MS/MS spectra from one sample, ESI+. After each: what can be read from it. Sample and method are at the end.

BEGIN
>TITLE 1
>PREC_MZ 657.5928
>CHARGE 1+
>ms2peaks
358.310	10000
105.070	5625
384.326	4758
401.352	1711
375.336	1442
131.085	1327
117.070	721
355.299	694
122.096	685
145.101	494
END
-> Ion formula probably C42H77N2O3+. RT = 23.2 min

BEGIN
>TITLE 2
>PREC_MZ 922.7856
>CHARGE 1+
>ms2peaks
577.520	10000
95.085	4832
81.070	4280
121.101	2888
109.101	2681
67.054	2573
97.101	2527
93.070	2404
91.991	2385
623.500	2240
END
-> Composition C59H104NO6+; not identified further. Class: Glycerolipids. RT = 23.2 min

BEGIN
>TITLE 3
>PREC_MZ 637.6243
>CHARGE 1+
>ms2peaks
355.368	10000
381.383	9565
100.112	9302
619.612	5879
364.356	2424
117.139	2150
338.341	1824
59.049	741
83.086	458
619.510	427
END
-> C40H81N2O3+; most likely C40H80N2O3 as [M+H]+. No structure assigned. RT = 23.2 min

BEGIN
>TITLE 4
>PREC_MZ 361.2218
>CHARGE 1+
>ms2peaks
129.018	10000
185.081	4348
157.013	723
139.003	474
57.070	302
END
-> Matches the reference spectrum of Tributyl citrate. Formula C18H32O7, ion [M+H]+, structure CCCCOC(=O)CC(O)(CC(=O)OCCCC)C(=O)OCCCC. RT = 23.2 min

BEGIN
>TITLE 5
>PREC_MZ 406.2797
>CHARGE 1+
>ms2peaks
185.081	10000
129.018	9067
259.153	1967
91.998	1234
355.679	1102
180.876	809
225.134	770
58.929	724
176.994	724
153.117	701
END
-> C20H40NO7+; most likely C20H36O7 as [M+NH4]+. No structure assigned. Class: Carboxylic acids and derivatives. RT = 23.3 min.
Possible structures for C20H36O7 [M+NH4]+ (probability): CCCCCCOC(=O)C(O)(CC(=O)OCCCC)CC(=O)OCCCC, p=0.28; CCCCCCOC(=O)CC(O)(CC(=O)OCCCC)C(=O)OCCCC (in silico), p=0.15; tributyl 2-ethoxypropane-1,2,3-tricarboxylate, CCCCOC(=O)CC(CC(=O)OCCCC)(OCC)C(=O)OCCCC, p=0.04; other, p=0.53

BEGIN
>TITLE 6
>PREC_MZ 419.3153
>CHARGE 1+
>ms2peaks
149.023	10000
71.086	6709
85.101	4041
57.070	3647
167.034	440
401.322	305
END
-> Formula C26H42O4 ([M+H]+), rings plus double bonds: 6. No structure assigned. RT = 23.3 min

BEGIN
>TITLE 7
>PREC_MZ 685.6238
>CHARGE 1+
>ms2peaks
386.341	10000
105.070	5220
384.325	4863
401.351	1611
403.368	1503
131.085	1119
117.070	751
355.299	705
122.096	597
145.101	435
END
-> Ion formula probably C44H81N2O3+. RT = 23.3 min.
Possible structures for C44H80N2O3 [M+H]+ (probability): CCCCCCCCCCCCCCCCCC(=O)NCc1cccc(CNC(=O)CCCCCCCCCCC(O)CCCCCC)c1, p=0.15; CCCCCCCCCCCCCCCCCC(=O)NCc1ccc(CNC(=O)CCCCCCCCCCC(O)CCCCCC)cc1 (in silico), p=0.04; other, p=0.81

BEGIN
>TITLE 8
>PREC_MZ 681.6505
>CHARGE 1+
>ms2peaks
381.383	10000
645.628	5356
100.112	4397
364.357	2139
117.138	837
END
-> Composition C42H85N2O4+; not identified further. Class: Fatty Acyls. RT = 23.3 min

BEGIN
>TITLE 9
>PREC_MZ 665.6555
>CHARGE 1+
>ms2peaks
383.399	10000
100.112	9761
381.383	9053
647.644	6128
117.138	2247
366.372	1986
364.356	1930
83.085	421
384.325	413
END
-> C42H85N2O3+; most likely C42H84N2O3 as [M+H]+. No structure assigned. Class: Fatty Acyls. RT = 23.3 min.
Possible structures for C42H84N2O3 [M+H]+ (probability): CCCCCCCCCCCCCCCCCC(=O)NCCCCCCNC(=O)CCCCCCCCCCC(O)CCCCCC (in silico), p=0.18; CCCCCCCCCCCCCCCCCC(=O)NCCCCCCNC(=O)CC(O)CCCCCCCCCCCCCCC (in silico), p=0.03; other, p=0.79

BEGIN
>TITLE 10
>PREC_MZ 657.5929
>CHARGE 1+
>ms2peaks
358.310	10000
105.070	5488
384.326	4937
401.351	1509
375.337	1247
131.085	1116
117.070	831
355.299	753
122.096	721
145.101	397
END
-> Ion formula probably C42H77N2O3+. RT = 23.3 min

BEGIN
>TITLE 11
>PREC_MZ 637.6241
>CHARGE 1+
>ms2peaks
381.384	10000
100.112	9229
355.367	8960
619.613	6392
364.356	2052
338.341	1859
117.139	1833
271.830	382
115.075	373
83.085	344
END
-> C40H81N2O3+; most likely C40H80N2O3 as [M+H]+. No structure assigned. RT = 23.3 min

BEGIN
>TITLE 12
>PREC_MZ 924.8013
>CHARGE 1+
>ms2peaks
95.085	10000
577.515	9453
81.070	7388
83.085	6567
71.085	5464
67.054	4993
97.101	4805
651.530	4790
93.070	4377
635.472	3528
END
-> C59H106NO6+; most likely C59H102O6 as [M+NH4]+. No structure assigned. RT = 23.4 min

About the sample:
Source: Homo sapiens
Instrument: Thermo Q Exactive Orbitrap
Preparation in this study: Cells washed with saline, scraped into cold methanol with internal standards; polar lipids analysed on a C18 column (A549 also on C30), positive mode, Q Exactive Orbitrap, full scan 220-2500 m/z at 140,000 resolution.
This injection: treatment: 13C3 serine tracer; material: lung cancer cells; method: reversed phase C30, positive mode; time: 24 hours; strain: A549; genotype: wild type
Dataset: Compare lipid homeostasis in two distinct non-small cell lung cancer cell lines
